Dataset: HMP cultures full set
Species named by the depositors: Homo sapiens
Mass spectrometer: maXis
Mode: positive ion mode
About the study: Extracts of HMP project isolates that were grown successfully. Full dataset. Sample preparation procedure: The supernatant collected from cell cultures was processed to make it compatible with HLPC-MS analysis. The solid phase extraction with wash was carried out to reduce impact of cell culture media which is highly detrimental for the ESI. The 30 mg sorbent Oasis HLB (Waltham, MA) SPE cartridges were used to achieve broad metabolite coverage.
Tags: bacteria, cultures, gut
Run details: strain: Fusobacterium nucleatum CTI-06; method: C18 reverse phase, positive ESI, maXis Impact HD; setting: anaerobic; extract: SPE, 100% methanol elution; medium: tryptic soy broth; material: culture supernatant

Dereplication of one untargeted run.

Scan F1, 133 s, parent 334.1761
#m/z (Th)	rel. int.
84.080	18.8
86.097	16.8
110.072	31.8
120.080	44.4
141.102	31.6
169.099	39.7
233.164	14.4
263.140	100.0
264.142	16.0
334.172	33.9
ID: Ion C17H24N3O4+, likely [M+H]+ of C17H23N3O4; structure open.
Chance of each structure for C17H23N3O4 [M+H]+: 0.11 Ala-Pro-Phe, CC(N)C(=O)N1CCCC1C(=O)NC(Cc1ccccc1)C(=O)O; 0.03 Ala-Phe-Pro, CC(N)C(=O)NC(Cc1ccccc1)C(=O)N1CCCC1C(=O)O; 0.86 something else
Annotated peaks: 84.080 C5H10N+; 86.097 C5H12N+; 110.072 C5H8N3+; 120.080 C8H10N+; 141.102 C7H13N2O+; 233.164 C14H21N2O+; 263.140 C14H19N2O3+; 334.172 C17H24N3O4+ (precursor)

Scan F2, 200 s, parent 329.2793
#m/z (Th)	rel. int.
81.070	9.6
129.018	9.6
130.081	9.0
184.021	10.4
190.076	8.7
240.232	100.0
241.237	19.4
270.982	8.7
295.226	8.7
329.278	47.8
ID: The ion is C18H37N2O3+.
Annotated peaks: 81.070 C6H9+; 240.232 C15H30NO+; 329.278 C18H37N2O3+ (precursor)

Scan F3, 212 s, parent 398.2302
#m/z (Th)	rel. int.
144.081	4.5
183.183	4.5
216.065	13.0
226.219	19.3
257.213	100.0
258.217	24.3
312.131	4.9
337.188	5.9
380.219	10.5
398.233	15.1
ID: Lipid: LPE 12:0 (C17H36NO7P, [M+H]+).
Annotated peaks: 144.081 C10H10N+; 380.219 C17H35NO6P+; 398.233 C17H37NO7P+ (precursor)

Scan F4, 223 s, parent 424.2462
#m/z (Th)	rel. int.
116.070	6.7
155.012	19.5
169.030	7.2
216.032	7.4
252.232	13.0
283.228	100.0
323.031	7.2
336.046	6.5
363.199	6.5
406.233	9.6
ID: [M+H]+ of LPE 14:1, C19H38NO7P (rule-based lipid annotation). Double-bond position and branching are not determined.
Annotated peaks: 116.070 C5H10NO2+; 252.232 C16H30NO+; 283.228 C17H31O3+; 406.233 C19H37NO6P+

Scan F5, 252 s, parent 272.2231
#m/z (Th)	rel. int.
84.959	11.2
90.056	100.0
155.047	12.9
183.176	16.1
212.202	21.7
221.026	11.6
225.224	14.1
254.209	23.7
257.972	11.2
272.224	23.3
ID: Ion C15H30NO3+, likely [M+H]+ of C15H29NO3; structure open.
Chance of each structure for C15H29NO3 [M+H]+: 0.21 3-(dodecanoylamino)propanoic acid, CCCCCCCCCCCC(=O)NCCC(=O)O; 0.04 N-Dodecanoyl-N-methylglycine, CCCCCCCCCCCC(=O)N(C)CC(=O)O; 0.75 something else
Annotated peaks: 90.056 C3H8NO2+; 254.209 C15H28NO2+; 272.224 C15H30NO3+ (precursor)

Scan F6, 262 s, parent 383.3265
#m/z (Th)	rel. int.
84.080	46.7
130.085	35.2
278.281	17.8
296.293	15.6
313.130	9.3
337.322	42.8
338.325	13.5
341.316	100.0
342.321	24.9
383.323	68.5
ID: Ion C22H43N2O3+, likely [M+H]+ of C22H42N2O3; structure open. Class: Carboxylic acids and derivatives.
Annotated peaks: 84.080 C5H10N+; 130.085 C6H12NO2+; 278.281 C19H36N+; 296.293 C19H38NO+; 337.322 C21H41N2O+; 341.316 C20H41N2O2+; 383.323 C22H43N2O3+ (precursor)

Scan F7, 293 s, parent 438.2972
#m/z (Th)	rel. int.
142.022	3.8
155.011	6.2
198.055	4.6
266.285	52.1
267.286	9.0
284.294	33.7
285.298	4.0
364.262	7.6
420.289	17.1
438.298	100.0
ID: C21H44NO6P, [M+H]+: LPE O-16:1 or an isomer (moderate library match).
Annotated peaks: 155.011 C3H8O5P+; 266.285 C18H36N+; 284.294 C18H38NO+; 364.262 C18H39NO4P+; 420.289 C21H43NO5P+; 438.298 C21H45NO6P+ (precursor)

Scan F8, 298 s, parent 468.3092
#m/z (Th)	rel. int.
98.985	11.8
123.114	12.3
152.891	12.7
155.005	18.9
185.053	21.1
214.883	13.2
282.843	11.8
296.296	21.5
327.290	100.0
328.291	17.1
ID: lysophosphatidylethanolamine; LPE 17:0; C22H46NO7P; [M+H]+.
Annotated peaks: 98.985 H4O4P+; 296.296 C19H38NO+; 327.290 C20H39O3+

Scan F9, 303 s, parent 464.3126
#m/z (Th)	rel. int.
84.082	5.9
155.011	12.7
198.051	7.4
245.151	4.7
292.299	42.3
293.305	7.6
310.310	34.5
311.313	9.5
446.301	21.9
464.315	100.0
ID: Lipid LPE O-18:2 (C23H46NO6P, [M+H]+); chains and positions are not fixed.
Annotated peaks: 155.011 C3H8O5P+; 198.051 C5H13NO5P+; 292.299 C20H38N+; 310.310 C20H40NO+; 446.301 C23H45NO5P+; 464.315 C23H47NO6P+ (precursor)

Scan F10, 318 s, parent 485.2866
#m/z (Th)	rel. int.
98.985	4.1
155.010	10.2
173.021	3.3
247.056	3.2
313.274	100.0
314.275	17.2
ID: [M+H]+ of LPG 16:0, C22H45O9P; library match, given at the level the spectrum supports.
Annotated peaks: 155.010 C3H8O5P+; 173.021 C3H10O6P+; 247.056 C6H16O8P+; 313.274 C19H37O3+

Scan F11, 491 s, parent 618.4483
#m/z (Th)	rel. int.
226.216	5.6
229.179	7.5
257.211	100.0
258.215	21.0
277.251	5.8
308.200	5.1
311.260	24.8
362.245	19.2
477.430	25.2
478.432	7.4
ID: Ion C33H65NO7P+, likely [M+H]+ of C33H64NO7P; structure open. Class: Glycerophospholipids.
Annotated peaks: 226.216 C14H28NO+; 229.179 C13H25O3+; 257.211 C15H29O3+; 277.251 C19H33O+; 308.200 C21H26NO+; 311.260 C22H33N+•; 362.245 C18H37NO4P+; 477.430 C31H57O3+
